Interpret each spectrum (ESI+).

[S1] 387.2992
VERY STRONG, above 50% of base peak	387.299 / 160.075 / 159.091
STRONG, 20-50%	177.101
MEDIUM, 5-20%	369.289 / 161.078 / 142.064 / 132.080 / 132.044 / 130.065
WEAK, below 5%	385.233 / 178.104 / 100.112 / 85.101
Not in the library, but it fragments like FA 18:1 amide of serotonin offset by -54.0470 = -C4H6. Ion C24H39N2O2+, neutral C24H38N2O2. The formula is firmer than the structure. Retention 771 s.
Peak formulas, by exact mass: 130.065: C9H8N+; 132.044: C8H6NO+; 132.080: C9H10N+; 142.064: C10H8N+; 159.091: C10H11N2+; 160.075: C10H10NO+; 177.101: C10H13N2O+; 369.289: C24H37N2O+; 387.299: C24H39N2O2+ precursor

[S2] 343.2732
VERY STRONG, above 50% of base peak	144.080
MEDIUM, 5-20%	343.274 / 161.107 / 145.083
C22H34N2O, seen as [M+H]+. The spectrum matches tryptamine-C12:0, CCCCCCCCCCCC(=O)NCCc1c[nH]c2ccccc12 (MSI level 2). Branching and double-bond position are not determined by this spectrum. Retention 771 s.
Peak formulas, by exact mass: 144.080: C10H10N+; 161.107: C10H13N2+; 343.274: C22H35N2O+ precursor

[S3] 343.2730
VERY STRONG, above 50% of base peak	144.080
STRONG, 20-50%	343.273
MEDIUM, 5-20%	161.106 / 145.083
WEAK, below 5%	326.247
[M+H]+, C22H34N2O, CCCCCCCCCCCC(=O)NCCc1c[nH]c2ccccc12, tryptamine-C12:0 [level 2] The spectrum does not place double bonds or branches. Retention 773 s.
Peak formulas, by exact mass: 144.080: C10H10N+; 161.106: C10H13N2+; 326.247: C22H32NO+; 343.273: C22H35N2O+ precursor

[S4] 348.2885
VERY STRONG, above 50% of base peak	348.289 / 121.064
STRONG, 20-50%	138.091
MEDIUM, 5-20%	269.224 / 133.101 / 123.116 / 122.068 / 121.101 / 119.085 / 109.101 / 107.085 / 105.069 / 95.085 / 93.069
The ion is C22H38NO2+. Estimated probability 1.00. Retention 785 s.
Peak formulas, by exact mass: 93.069: C7H9+; 95.085: C7H11+; 105.069: C8H9+; 107.085: C8H11+; 109.101: C8H13+; 119.085: C9H11+; 121.064: C8H9O+; 121.101: C9H13+; 123.116: C9H15+; 133.101: C10H13+; 138.091: C8H12NO+; 348.289: C22H38NO2+ precursor

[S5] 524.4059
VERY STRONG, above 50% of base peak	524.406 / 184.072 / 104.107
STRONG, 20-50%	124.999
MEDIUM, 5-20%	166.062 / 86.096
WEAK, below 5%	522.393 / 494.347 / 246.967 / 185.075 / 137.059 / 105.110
Likely formula C27H58NO6P ([M+H]+, ion C27H59NO6P+). Likely class: Glycerophospholipids. Estimated probability 0.90. Retention 788 s.
Peak formulas, by exact mass: 86.096: C5H12N+; 104.107: C5H14NO+; 124.999: C2H6O4P+; 137.059: C8H9O2+; 166.062: C5H13NO3P+; 184.072: C5H15NO4P+; 524.406: C27H59NO6P+ precursor

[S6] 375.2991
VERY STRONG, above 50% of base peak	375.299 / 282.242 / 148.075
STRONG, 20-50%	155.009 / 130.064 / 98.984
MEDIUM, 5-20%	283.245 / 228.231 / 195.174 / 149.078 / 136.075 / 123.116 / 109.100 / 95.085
Likely formula C23H38N2O2 ([M+H]+, ion C23H39N2O2+). Estimated probability 0.94. Retention 789 s.
Structure candidates for C23H38N2O2 [M+H]+, most likely first: 0.11 CCCCCCCCCCCCCC(=O)NCCC(=O)c1ccccc1N (in silico); 0.89 other
Peak formulas, by exact mass: 95.085: C7H11+; 109.100: C8H13+; 123.116: C9H15+; 130.064: C9H8N+; 136.075: C8H10NO+; 148.075: C9H10NO+; 195.174: C13H23O+; 228.231: C14H30NO+; 282.242: C17H32NO2+; 375.299: C23H39N2O2+ precursor

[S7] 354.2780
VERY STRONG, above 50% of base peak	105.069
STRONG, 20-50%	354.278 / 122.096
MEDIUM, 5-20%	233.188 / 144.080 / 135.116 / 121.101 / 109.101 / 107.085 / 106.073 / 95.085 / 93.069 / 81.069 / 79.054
Level 3: related to FA 18:3 amide of phenethylamine, with -C2H4 (-28.0313 Da). Formula C24H35NO, [M+H]+. Likely change: C2H4 fewer (chain two carbons shorter). The scaffold is a hypothesis. Retention 789 s.
Peak formulas, by exact mass: 79.054: C6H7+; 81.069: C6H9+; 93.069: C7H9+; 95.085: C7H11+; 105.069: C8H9+; 107.085: C8H11+; 109.101: C8H13+; 121.101: C9H13+; 122.096: C8H12N+; 135.116: C10H15+; 233.188: C16H25O+; 354.278: C24H36NO+ precursor

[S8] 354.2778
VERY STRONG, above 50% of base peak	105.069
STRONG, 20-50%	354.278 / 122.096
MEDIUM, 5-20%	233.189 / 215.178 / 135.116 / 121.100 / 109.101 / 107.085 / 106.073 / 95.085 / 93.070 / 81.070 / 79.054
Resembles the [M+H]+ spectrum of FA 16:3 amide of tyramine (m/z 370.2741); the precursor differs by -O. Formula C24H35NO, [M+H]+. Likely change: one oxygen fewer (a deoxy form). The scaffold is a hypothesis. Retention 790 s.
Peak formulas, by exact mass: 79.054: C6H7+; 81.070: C6H9+; 93.070: C7H9+; 95.085: C7H11+; 105.069: C8H9+; 107.085: C8H11+; 109.101: C8H13+; 121.100: C9H13+; 122.096: C8H12N+; 135.116: C10H15+; 215.178: C16H23+; 233.189: C16H25O+; 354.278: C24H36NO+ precursor

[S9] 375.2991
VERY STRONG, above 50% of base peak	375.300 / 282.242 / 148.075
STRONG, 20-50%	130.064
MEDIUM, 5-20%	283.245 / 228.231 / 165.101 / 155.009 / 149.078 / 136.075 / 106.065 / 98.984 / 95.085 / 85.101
Likely formula C23H38N2O2 ([M+H]+, ion C23H39N2O2+). Estimated probability 0.94. Retention 790 s.
Structure candidates for C23H38N2O2 [M+H]+, most likely first: 0.11 CCCCCCCCCCCCCC(=O)NCCC(=O)c1ccccc1N (in silico); 0.89 other
Peak formulas, by exact mass: 85.101: C6H13+; 95.085: C7H11+; 106.065: C7H8N+; 130.064: C9H8N+; 136.075: C8H10NO+; 148.075: C9H10NO+; 165.101: C9H13N2O+; 228.231: C14H30NO+; 282.242: C17H32NO2+; 375.300: C23H39N2O2+ precursor

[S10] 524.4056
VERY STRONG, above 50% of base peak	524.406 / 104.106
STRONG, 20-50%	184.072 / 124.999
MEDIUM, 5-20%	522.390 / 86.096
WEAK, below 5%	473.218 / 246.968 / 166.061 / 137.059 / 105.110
Likely formula C27H58NO6P ([M+H]+, ion C27H59NO6P+). Estimated probability 0.91. Retention 790 s.
Peak formulas, by exact mass: 86.096: C5H12N+; 104.106: C5H14NO+; 124.999: C2H6O4P+; 184.072: C5H15NO4P+; 524.406: C27H59NO6P+ precursor

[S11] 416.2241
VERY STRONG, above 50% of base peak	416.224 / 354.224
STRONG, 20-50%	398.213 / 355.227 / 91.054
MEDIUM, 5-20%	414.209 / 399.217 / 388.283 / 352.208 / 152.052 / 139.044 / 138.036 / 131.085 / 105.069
Likely formula C24H33NO3S ([M+H]+, ion C24H34NO3S+). Estimated probability 0.92. Retention 792 s.
Peak formulas, by exact mass: 91.054: C7H7+; 105.069: C8H9+; 131.085: C10H11+; 138.036: C7H8NS+; 152.052: C8H10NS+; 352.208: C23H30NS+; 354.224: C23H32NS+; 398.213: C24H32NO2S+; 416.224: C24H34NO3S+ precursor

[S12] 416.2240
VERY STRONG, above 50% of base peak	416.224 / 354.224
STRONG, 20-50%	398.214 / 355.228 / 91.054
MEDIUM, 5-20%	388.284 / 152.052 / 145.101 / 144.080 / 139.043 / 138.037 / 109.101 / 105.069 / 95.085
Likely formula C24H33NO3S ([M+H]+, ion C24H34NO3S+). Estimated probability 0.91. Retention 794 s.
Peak formulas, by exact mass: 91.054: C7H7+; 95.085: C7H11+; 105.069: C8H9+; 109.101: C8H13+; 138.037: C7H8NS+; 144.080: C10H10N+; 145.101: C11H13+; 152.052: C8H10NS+; 354.224: C23H32NS+; 398.214: C24H32NO2S+; 416.224: C24H34NO3S+ precursor

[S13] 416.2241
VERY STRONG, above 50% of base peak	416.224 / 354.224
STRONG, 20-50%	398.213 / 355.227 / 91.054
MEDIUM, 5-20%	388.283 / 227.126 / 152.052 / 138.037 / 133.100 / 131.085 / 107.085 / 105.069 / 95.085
Likely formula C24H33NO3S ([M+H]+, ion C24H34NO3S+). Estimated probability 0.91. Retention 796 s.
Peak formulas, by exact mass: 91.054: C7H7+; 95.085: C7H11+; 105.069: C8H9+; 107.085: C8H11+; 131.085: C10H11+; 138.037: C7H8NS+; 152.052: C8H10NS+; 354.224: C23H32NS+; 398.213: C24H32NO2S+; 416.224: C24H34NO3S+ precursor

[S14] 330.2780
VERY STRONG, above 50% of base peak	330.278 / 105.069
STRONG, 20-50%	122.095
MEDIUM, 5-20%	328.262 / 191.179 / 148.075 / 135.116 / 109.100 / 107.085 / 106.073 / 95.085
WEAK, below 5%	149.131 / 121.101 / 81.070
The ion is C22H36NO+. Estimated probability 1.00. Retention 797 s.
Peak formulas, by exact mass: 81.070: C6H9+; 95.085: C7H11+; 105.069: C8H9+; 107.085: C8H11+; 109.100: C8H13+; 121.101: C9H13+; 122.095: C8H12N+; 135.116: C10H15+; 148.075: C9H10NO+; 149.131: C11H17+; 191.179: C14H23+; 330.278: C22H36NO+ precursor

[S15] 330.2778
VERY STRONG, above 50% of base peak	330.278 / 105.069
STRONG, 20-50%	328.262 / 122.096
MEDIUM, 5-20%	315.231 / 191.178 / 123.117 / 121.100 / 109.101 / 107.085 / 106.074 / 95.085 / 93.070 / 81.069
The ion is C22H36NO+. Estimated probability 0.98. Retention 799 s.
Peak formulas, by exact mass: 81.069: C6H9+; 93.070: C7H9+; 95.085: C7H11+; 105.069: C8H9+; 107.085: C8H11+; 109.101: C8H13+; 121.100: C9H13+; 122.096: C8H12N+; 123.117: C9H15+; 330.278: C22H36NO+ precursor

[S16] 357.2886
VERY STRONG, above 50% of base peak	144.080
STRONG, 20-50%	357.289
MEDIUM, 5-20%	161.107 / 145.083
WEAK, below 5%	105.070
[M+H]+ of tryptamine-C13:0 (C23H36N2O); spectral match. CCCCCCCCCCCCC(=O)NCCc1c[nH]c2ccccc12 Chain isomers are possible. Retention 802 s.
Peak formulas, by exact mass: 144.080: C10H10N+; 161.107: C10H13N2+; 357.289: C23H37N2O+ precursor

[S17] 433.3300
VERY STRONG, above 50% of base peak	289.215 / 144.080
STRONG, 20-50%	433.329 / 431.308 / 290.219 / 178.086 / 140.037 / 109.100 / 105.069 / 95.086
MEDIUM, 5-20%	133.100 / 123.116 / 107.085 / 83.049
The ion is C27H45O4+. Estimated probability 0.98. Retention 802 s.
Structure candidates for C27H44O4 [M+H]+, most likely first: 0.22 Calcitetrol, C=C1C(=CC=C2CCCC3(C)C2CCC3C(C)CCC(O)C(C)(C)O)CC(O)CC1O; 0.08 3beta,4beta-dihydroxycholest-5-en-26-oate, CC(CCCC(C)C1CCC2C3CC=C4C(O)C(O)CCC4(C)C3CCC12C)C(=O)O; 0.06 3beta,7alpha-Dihydroxy-5-cholestenoate, CC(CCCC(C)C1CCC2C3C(O)C=C4CC(O)CCC4(C)C3CCC12C)C(=O)O; 0.04 CC(C)=CCCC(C)C1CCC2C3CC(=O)C4(O)CC(O)CC(O)C4(C)C3CCC12C; 0.60 other
Peak formulas, by exact mass: 83.049: C5H7O+; 95.086: C7H11+; 105.069: C8H9+; 107.085: C8H11+; 109.100: C8H13+; 123.116: C9H15+; 133.100: C10H13+; 289.215: C19H29O2+; 433.329: C27H45O4+ precursor

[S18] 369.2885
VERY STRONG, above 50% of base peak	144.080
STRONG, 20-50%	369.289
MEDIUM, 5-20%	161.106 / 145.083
Likely formula C24H36N2O ([M+H]+, ion C24H37N2O+). Likely class: Indoles and derivatives. Estimated probability 0.90. Retention 804 s.
Peak formulas, by exact mass: 144.080: C10H10N+; 161.106: C10H13N2+; 369.289: C24H37N2O+ precursor

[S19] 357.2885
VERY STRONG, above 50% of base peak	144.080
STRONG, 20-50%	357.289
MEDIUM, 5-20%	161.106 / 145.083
Putatively tryptamine-C13:0 (C23H36N2O, [M+H]+): CCCCCCCCCCCCC(=O)NCCc1c[nH]c2ccccc12 The spectrum does not place double bonds or branches. Retention 805 s.
Peak formulas, by exact mass: 144.080: C10H10N+; 161.106: C10H13N2+; 357.289: C23H37N2O+ precursor

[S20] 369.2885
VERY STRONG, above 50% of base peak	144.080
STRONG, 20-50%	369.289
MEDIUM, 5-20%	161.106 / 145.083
Likely formula C24H36N2O ([M+H]+, ion C24H37N2O+). Likely class: Indoles and derivatives. Estimated probability 0.90. Retention 806 s.
Peak formulas, by exact mass: 144.080: C10H10N+; 161.106: C10H13N2+; 369.289: C24H37N2O+ precursor

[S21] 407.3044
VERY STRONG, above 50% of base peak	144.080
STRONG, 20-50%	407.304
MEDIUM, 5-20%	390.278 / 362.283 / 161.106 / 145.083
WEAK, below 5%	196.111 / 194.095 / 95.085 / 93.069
Likely formula C27H38N2O ([M+H]+, ion C27H39N2O+). Estimated probability 0.97. Retention 807 s.
Peak formulas, by exact mass: 144.080: C10H10N+; 161.106: C10H13N2+; 196.111: C14H14N+; 362.283: C26H36N+; 390.278: C27H36NO+; 407.304: C27H39N2O+ precursor

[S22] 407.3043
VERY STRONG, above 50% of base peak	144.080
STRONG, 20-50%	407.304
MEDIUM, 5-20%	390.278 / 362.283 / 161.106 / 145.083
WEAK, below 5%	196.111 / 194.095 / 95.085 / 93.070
Likely formula C27H38N2O ([M+H]+, ion C27H39N2O+). Likely class: Indoles and derivatives. Estimated probability 0.97. Retention 809 s.
Peak formulas, by exact mass: 93.070: C7H9+; 144.080: C10H10N+; 161.106: C10H13N2+; 194.095: C14H12N+; 196.111: C14H14N+; 362.283: C26H36N+; 390.278: C27H36NO+; 407.304: C27H39N2O+ precursor

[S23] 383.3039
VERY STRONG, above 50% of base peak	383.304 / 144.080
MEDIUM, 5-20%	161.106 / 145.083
Likely formula C25H38N2O ([M+H]+, ion C25H39N2O+). Likely class: Indoles and derivatives. Estimated probability 0.96. Retention 810 s.
Peak formulas, by exact mass: 144.080: C10H10N+; 161.106: C10H13N2+; 383.304: C25H39N2O+ precursor

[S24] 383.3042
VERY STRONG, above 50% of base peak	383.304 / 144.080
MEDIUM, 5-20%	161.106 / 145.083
The ion is C25H39N2O+. Estimated probability 1.00. Retention 812 s.
Peak formulas, by exact mass: 144.080: C10H10N+; 161.106: C10H13N2+; 383.304: C25H39N2O+ precursor

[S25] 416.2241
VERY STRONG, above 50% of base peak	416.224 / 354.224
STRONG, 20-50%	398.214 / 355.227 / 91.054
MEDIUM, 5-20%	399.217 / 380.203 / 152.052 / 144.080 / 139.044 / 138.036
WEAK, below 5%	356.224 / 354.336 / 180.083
Likely formula C24H33NO3S ([M+H]+, ion C24H34NO3S+). Estimated probability 0.94. Retention 812 s.
Peak formulas, by exact mass: 91.054: C7H7+; 138.036: C7H8NS+; 144.080: C10H10N+; 152.052: C8H10NS+; 180.083: C10H14NS+; 354.224: C23H32NS+; 380.203: C24H30NOS+; 398.214: C24H32NO2S+; 416.224: C24H34NO3S+ precursor

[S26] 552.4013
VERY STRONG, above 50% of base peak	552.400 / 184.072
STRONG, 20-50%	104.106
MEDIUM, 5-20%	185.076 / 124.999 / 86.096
Level 3: LPC 20:0 | C28H58NO7P | [M+H]+. The spectrum gives chain length, not branching or attachment site. Retention 812 s.
Peak formulas, by exact mass: 86.096: C5H12N+; 104.106: C5H14NO+; 124.999: C2H6O4P+; 184.072: C5H15NO4P+; 552.400: C28H59NO7P+ precursor

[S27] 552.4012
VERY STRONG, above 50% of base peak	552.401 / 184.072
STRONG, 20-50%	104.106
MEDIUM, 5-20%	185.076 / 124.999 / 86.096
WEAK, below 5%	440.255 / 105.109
Lipid: LPC 20:0 (C28H58NO7P, [M+H]+). Branching and the place of the chain on the backbone are not determined. Retention 814 s.
Peak formulas, by exact mass: 86.096: C5H12N+; 104.106: C5H14NO+; 124.999: C2H6O4P+; 184.072: C5H15NO4P+; 552.401: C28H59NO7P+ precursor

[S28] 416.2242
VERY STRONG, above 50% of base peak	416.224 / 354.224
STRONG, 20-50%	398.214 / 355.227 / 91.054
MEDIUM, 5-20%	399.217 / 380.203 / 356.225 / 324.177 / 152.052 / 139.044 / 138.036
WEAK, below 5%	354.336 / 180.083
Likely formula C24H33NO3S ([M+H]+, ion C24H34NO3S+). Estimated probability 0.94. Retention 815 s.
Peak formulas, by exact mass: 91.054: C7H7+; 138.036: C7H8NS+; 152.052: C8H10NS+; 180.083: C10H14NS+; 324.177: C21H26NS+; 354.224: C23H32NS+; 380.203: C24H30NOS+; 398.214: C24H32NO2S+; 416.224: C24H34NO3S+ precursor

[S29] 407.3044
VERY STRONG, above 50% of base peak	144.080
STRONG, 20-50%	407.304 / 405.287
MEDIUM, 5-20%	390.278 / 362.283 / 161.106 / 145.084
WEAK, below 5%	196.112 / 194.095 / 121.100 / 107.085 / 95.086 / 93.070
Likely formula C27H38N2O ([M+H]+, ion C27H39N2O+). Likely class: Indoles and derivatives. Estimated probability 0.96. Retention 816 s.
Peak formulas, by exact mass: 93.070: C7H9+; 144.080: C10H10N+; 161.106: C10H13N2+; 194.095: C14H12N+; 362.283: C26H36N+; 390.278: C27H36NO+; 407.304: C27H39N2O+ precursor

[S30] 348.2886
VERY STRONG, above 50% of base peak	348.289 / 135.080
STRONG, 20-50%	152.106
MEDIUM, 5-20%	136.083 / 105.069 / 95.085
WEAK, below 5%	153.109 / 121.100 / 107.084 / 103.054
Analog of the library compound (CCCCCCCCCCCCC(=O)NCCc1ccc(O)cc1); mass difference +14.0157, +CH2. Likely C22H37NO2, observed as [M+H]+. Suggests one more CH2 (methylated form or homolog). The formula is firmer than the structure. Retention 817 s.
Peak formulas, by exact mass: 95.085: C7H11+; 105.069: C8H9+; 121.100: C9H13+; 135.080: C9H11O+; 152.106: C9H14NO+; 348.289: C22H38NO2+ precursor

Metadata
Species: Callyspongia (sponge)
Method: C18 reversed phase, positive ESI, Bruker ImpactII Qq-TOF
Setting: Solomon Islands
Extract: dichloromethane-methanol (1:1)
Material: frozen sponge tissue
Title: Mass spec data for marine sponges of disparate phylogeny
